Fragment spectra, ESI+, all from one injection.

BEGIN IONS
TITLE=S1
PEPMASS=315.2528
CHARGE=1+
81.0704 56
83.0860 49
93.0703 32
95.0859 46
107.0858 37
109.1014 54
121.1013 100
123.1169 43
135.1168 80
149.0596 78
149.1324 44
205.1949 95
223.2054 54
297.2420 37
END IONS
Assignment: C18H35O4+; most likely C18H34O4 as [M+H]+. No structure assigned. RT 5.4 min.
Peak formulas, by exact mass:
81.0704 C6H9+
83.0860 C6H11+
93.0703 C7H9+
95.0859 C7H11+
107.0858 C8H11+
109.1014 C8H13+
121.1013 C9H13+
123.1169 C9H15+
135.1168 C10H15+
149.1324 C11H17+
205.1949 C15H25+
223.2054 C15H27O+ (loss of C3H8O3)
297.2420 C18H33O3+ (loss of H2O)

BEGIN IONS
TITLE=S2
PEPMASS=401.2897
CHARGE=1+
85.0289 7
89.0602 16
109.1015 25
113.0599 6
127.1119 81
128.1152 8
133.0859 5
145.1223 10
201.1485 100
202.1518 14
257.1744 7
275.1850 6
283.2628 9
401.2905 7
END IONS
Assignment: The ion is C22H41O6+. RT 5.4 min.
Peak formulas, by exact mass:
85.0289 C4H5O2+
109.1015 C8H13+
113.0599 C6H9O2+
127.1119 C8H15O+
145.1223 C8H17O2+
201.1485 C11H21O3+
257.1744 C14H25O4+
275.1850 C14H27O5+
283.2628 C18H35O2+
401.2905 precursor

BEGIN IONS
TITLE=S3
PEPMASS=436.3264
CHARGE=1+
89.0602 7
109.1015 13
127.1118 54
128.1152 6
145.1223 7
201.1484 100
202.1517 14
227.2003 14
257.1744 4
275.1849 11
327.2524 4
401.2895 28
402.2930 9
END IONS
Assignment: C22H46NO7+; most likely C22H42O7 as [M+NH4]+. No structure assigned. Class: Glycerolipids. RT 5.5 min.
Chance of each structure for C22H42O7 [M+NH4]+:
44% CCCCCCCC(=O)OCC(O)COCC(O)COC(=O)CCCCCCC
3% CCCCCCCC(=O)OCC(O)COCC(CO)OC(=O)CCCCCCC (in silico)
53% something else
Peak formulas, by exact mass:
89.0602 C4H9O2+
109.1015 C8H13+
127.1118 C8H15O+
145.1223 C8H17O2+
201.1484 C11H21O3+
227.2003 C14H27O2+
275.1849 C14H27O5+
327.2524 C19H35O4+
401.2895 C22H41O6+ (loss of H2O + NH3)

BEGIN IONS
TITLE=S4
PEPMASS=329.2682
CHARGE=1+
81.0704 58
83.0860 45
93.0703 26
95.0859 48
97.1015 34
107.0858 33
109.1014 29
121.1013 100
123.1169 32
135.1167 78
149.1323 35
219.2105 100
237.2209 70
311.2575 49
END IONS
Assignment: C19H37O4+; most likely C19H36O4 as [M+H]+. No structure assigned. Class: Glycerolipids. RT 5.5 min.
Peak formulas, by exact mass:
81.0704 C6H9+
83.0860 C6H11+
93.0703 C7H9+
95.0859 C7H11+
97.1015 C7H13+
107.0858 C8H11+
109.1014 C8H13+
121.1013 C9H13+
123.1169 C9H15+
135.1167 C10H15+
149.1323 C11H17+
219.2105 C16H27+
237.2209 C16H29O+ (loss of C3H8O3)
311.2575 C19H35O3+ (loss of H2O)

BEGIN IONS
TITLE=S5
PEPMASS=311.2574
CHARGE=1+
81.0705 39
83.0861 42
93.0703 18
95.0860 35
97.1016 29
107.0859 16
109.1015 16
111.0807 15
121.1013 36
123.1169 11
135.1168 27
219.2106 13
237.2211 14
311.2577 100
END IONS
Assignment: The ion is C19H35O3+. Class: Glycerolipids. Possibly an in-source product of S4. RT 5.6 min.
Peak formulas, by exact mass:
81.0705 C6H9+
83.0861 C6H11+
93.0703 C7H9+
95.0860 C7H11+
97.1016 C7H13+
107.0859 C8H11+
109.1015 C8H13+
111.0807 C7H11O+
121.1013 C9H13+
123.1169 C9H15+
135.1168 C10H15+
219.2106 C16H27+ (loss of C3H8O3)
237.2211 C16H29O+ (loss of C3H6O2)
311.2577 precursor

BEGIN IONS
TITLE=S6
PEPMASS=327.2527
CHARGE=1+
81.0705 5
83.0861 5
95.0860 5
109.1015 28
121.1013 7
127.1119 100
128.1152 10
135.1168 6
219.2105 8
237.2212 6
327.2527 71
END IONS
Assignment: The ion is C19H35O4+. RT 5.6 min.
Peak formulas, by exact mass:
81.0705 C6H9+
83.0861 C6H11+
95.0860 C7H11+
109.1015 C8H13+
121.1013 C9H13+
127.1119 C8H15O+
135.1168 C10H15+
219.2105 C16H27+
237.2212 C16H29O+ (loss of C3H6O3)
327.2527 precursor

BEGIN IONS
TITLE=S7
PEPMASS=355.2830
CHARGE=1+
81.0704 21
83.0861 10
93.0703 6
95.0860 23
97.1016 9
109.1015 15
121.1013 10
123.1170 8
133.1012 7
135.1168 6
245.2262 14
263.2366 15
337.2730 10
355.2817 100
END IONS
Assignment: C21H38O4, seen as [M+H]+: MG 18:2. The chain is known only by its carbons and double bonds. RT 5.7 min.
Peak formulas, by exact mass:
81.0704 C6H9+
83.0861 C6H11+
93.0703 C7H9+
95.0860 C7H11+
97.1016 C7H13+
109.1015 C8H13+
121.1013 C9H13+
123.1170 C9H15+
133.1012 C10H13+
135.1168 C10H15+
245.2262 C18H29+
263.2366 C18H31O+ (loss of C3H8O3)
337.2730 C21H37O3+ (loss of H2O)
355.2817 precursor

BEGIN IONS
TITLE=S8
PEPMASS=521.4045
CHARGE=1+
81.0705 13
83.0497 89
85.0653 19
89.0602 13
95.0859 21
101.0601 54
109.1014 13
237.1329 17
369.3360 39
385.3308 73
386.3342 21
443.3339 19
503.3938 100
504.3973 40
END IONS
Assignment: C28H57O8+ fits the precursor and fragments; [M+H]+ of C28H56O8. Structure not assigned. RT 5.7 min.
Peak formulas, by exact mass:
81.0705 C6H9+
83.0497 C5H7O+
85.0653 C5H9O+
95.0859 C7H11+
101.0601 C5H9O2+
109.1014 C8H13+
237.1329 C10H21O6+
369.3360 C23H45O3+
385.3308 C23H45O4+
503.3938 C28H55O7+ (loss of H2O)

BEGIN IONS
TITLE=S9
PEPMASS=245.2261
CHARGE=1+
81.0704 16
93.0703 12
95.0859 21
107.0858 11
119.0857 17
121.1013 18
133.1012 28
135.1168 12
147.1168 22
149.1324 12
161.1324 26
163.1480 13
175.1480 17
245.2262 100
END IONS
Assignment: The ion is C18H29+. RT 5.7 min.
Peak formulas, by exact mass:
81.0704 C6H9+
93.0703 C7H9+
95.0859 C7H11+
107.0858 C8H11+
119.0857 C9H11+
121.1013 C9H13+
133.1012 C10H13+
135.1168 C10H15+
147.1168 C11H15+ (loss of C7H14)
149.1324 C11H17+ (loss of C7H12)
161.1324 C12H17+ (loss of C6H12)
163.1480 C12H19+ (loss of C6H10)
175.1480 C13H19+ (loss of C5H10)
245.2262 precursor

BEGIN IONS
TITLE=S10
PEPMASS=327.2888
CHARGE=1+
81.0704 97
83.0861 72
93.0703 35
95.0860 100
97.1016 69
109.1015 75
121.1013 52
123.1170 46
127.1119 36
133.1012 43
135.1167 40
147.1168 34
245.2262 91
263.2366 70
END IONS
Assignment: The ion is C20H39O3+. Class: Fatty Acyls. RT 5.7 min.
Peak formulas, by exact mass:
81.0704 C6H9+
83.0861 C6H11+
93.0703 C7H9+
95.0860 C7H11+
97.1016 C7H13+
109.1015 C8H13+
121.1013 C9H13+
123.1170 C9H15+
127.1119 C8H15O+
133.1012 C10H13+
135.1167 C10H15+
147.1168 C11H15+
245.2262 C18H29+ (loss of C2H10O3)
263.2366 C18H31O+ (loss of C2H8O2)

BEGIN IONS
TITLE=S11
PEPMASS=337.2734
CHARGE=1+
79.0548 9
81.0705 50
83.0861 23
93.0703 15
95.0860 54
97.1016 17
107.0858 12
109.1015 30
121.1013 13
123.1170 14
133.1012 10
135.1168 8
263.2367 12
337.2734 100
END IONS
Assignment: The ion is C21H37O3+. RT 5.8 min.
Peak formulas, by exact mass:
79.0548 C6H7+
81.0705 C6H9+
83.0861 C6H11+
93.0703 C7H9+
95.0860 C7H11+
97.1016 C7H13+
107.0858 C8H11+
109.1015 C8H13+
121.1013 C9H13+
123.1170 C9H15+
133.1012 C10H13+
135.1168 C10H15+
263.2367 C18H31O+ (loss of C3H6O2)
337.2734 precursor

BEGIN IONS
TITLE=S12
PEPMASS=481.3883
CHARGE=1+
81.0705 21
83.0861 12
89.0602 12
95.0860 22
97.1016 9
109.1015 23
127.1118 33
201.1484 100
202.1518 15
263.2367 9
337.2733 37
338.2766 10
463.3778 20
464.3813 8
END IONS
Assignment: The ion is C29H53O5+. Another ion of the same compound would help confirm this. RT 5.8 min.
Peak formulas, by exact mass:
81.0705 C6H9+
83.0861 C6H11+
95.0860 C7H11+
97.1016 C7H13+
109.1015 C8H13+
127.1118 C8H15O+
201.1484 C11H21O3+
263.2367 C18H31O+
337.2733 C21H37O3+
463.3778 C29H51O4+ (loss of H2O)

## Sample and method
Listed for the study as a whole: Homo sapiens, environmental samples
MS platform: Orbitrap (Q-Exactive)
Preparation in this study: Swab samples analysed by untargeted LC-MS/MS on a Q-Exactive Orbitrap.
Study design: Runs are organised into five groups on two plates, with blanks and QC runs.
Run details: material: swab
